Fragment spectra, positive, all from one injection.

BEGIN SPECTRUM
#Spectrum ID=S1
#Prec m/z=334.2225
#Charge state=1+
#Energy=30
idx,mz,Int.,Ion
1,97.065,999,C6H9O+
2,113.060,782,C6H9O2+
3,101.060,719,C5H9O2+
4,131.070,546,C6H11O3+
5,151.043,536,
6,194.996,464,
END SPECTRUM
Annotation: Composition C16H32NO6+; not identified further. (p = 0.95). Retention 608 s.

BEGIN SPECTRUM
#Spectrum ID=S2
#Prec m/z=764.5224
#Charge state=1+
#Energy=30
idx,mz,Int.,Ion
1,623.503,999,C41H67O4+
2,339.289,626,C21H39O3+
3,95.085,165,C7H11+
4,81.070,129,C6H9+
5,624.505,110,
6,131.085,107,C10H11+
7,121.101,105,C9H13+
8,109.101,99,C8H13+
9,119.085,92,C9H11+
10,93.070,91,C7H9+
11,117.070,84,C9H9+
12,91.054,82,C7H7+
13,107.085,82,C8H11+
14,265.252,76,C18H33O+
15,135.117,76,C10H15+
16,83.085,68,C6H11+
17,328.262,67,C22H34NO+
18,97.101,66,C7H13+
19,145.101,64,C11H13+
20,201.163,64,C15H21+
21,105.070,56,C8H9+
22,159.117,53,C12H15+
23,133.101,49,C10H13+
24,393.299,47,C24H41O4+
25,123.117,45,C9H15+
26,111.117,38,
27,149.132,37,
28,359.257,32,
29,247.242,32,
30,173.132,32,
31,340.291,29,
32,147.117,28,
33,129.070,28,
34,308.294,27,
35,171.117,26,
36,161.133,22,
END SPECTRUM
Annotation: PE 38:6, C43H74NO8P, [M+H]+; phosphatidylethanolamine by its class-specific fragments. Retention 616 s.

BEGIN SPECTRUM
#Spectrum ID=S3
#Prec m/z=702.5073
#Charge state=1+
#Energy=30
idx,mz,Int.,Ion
1,561.487,999,C36H65O4+
2,95.086,132,C7H11+
3,81.070,111,C6H9+
4,133.086,93,
5,89.060,78,
6,562.490,76,
7,123.117,73,C9H15+
8,111.117,58,C8H15+
9,109.101,55,C8H13+
10,97.101,37,
11,181.009,37,
12,154.908,31,
END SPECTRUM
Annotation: Fragments are those of a phosphatidylethanolamine. Mass fits PE 33:2, C38H72NO8P, as [M+H]+. Retention 617 s.

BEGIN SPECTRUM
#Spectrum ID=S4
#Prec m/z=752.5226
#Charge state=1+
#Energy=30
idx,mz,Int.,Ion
1,611.503,999,C40H67O4+
2,95.086,112,C7H11+
3,81.070,85,C6H9+
4,612.506,70,
5,121.101,66,C9H13+
6,109.101,63,C8H13+
7,135.117,58,C10H15+
8,161.132,56,C12H17+
9,119.086,55,C9H11+
10,97.101,49,C7H13+
11,107.085,46,C8H11+
12,133.101,44,C10H13+
13,93.070,38,
14,149.133,34,
15,325.274,34,
16,91.054,32,
17,184.074,32,
18,105.070,29,
19,147.117,28,
20,330.280,26,
21,123.117,26,
22,237.232,23,
END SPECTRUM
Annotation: Level 3: PE 37:5 | C42H74NO8P | [M+H]+. Sum composition; the individual chains are not resolved. Retention 620 s.

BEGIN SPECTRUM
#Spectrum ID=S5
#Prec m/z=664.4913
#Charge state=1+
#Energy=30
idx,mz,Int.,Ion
1,523.472,999,C33H63O4+
2,95.085,97,C7H11+
3,524.474,62,
4,109.101,60,C8H13+
5,268.263,55,C17H34NO+
6,111.117,52,C8H15+
7,123.117,49,C9H15+
8,125.132,47,C9H17+
9,495.268,43,
10,552.320,41,
11,81.070,39,
END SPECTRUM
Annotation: Lipid: PE 30:0 (C35H70NO8P, [M+H]+). Retention 621 s.

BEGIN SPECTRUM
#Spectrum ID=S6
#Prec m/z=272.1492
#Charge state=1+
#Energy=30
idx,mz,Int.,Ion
1,167.107,999,C10H15O2+
2,255.122,942,C13H19O5+ loss of NH3
3,156.875,580,
4,182.172,535,
5,85.956,524,
END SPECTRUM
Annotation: Composition C13H22NO5+; not identified further. (p = 0.90). Retention 624 s.

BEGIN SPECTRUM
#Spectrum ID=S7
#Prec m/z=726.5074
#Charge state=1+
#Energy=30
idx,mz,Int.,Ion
1,585.485,999,C38H65O4+
2,119.086,234,C9H11+
3,327.294,135,
4,161.132,108,C12H17+
5,81.070,104,C6H9+
6,715.267,94,
7,687.869,92,
8,299.259,87,
9,327.342,77,
10,199.996,75,C3H7NO7P+
11,82.002,75,
12,272.113,72,
END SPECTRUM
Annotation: Level 3: PE 35:4 | C40H72NO8P | [M+H]+. Retention 625 s.

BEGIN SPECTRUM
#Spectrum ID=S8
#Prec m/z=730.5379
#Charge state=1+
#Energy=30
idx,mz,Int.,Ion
1,561.486,999,C36H65O4+
2,184.074,272,C5H15NO4P+
3,170.058,238,C4H13NO4P+
4,562.493,202,C36H66O4+•
5,135.116,133,C10H15+
6,95.086,125,C7H11+
7,121.101,122,C9H13+
8,97.101,119,C7H13+
9,109.101,115,C8H13+
10,713.855,111,
11,316.954,102,
12,358.824,100,
13,669.228,93,
END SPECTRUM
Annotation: C40H77NO8P+; most likely C40H76NO8P as [M+H]+. No structure assigned. (p = 0.96). Retention 628 s.
Structure candidates for C40H76NO8P [M+H]+, most likely first: PE-NMe2(18:2(9Z,12Z)/15:0), CCCCCC=CCC=CCCCCCCCC(=O)OCC(COP(=O)(O)OCCN(C)C)OC(=O)CCCCCCCCCCCCCC 0.29 | PE-NMe2(15:0/18:2(9Z,12Z)), CCCCCC=CCC=CCCCCCCCC(=O)OC(COC(=O)CCCCCCCCCCCCCC)COP(=O)(O)OCCN(C)C 0.27 | not listed 0.44

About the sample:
Organism or sample type: Caenorhabditis elegans
MS platform: Thermo Orbitrap ID-X Tribrid
Genotype: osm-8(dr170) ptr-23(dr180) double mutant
Method: positive mode lipidomics, C18
Material: whole worms (day 1 adults)
Medium: NGM plates with OP50, 51 mM NaCl
Time: day 1 adult
Sample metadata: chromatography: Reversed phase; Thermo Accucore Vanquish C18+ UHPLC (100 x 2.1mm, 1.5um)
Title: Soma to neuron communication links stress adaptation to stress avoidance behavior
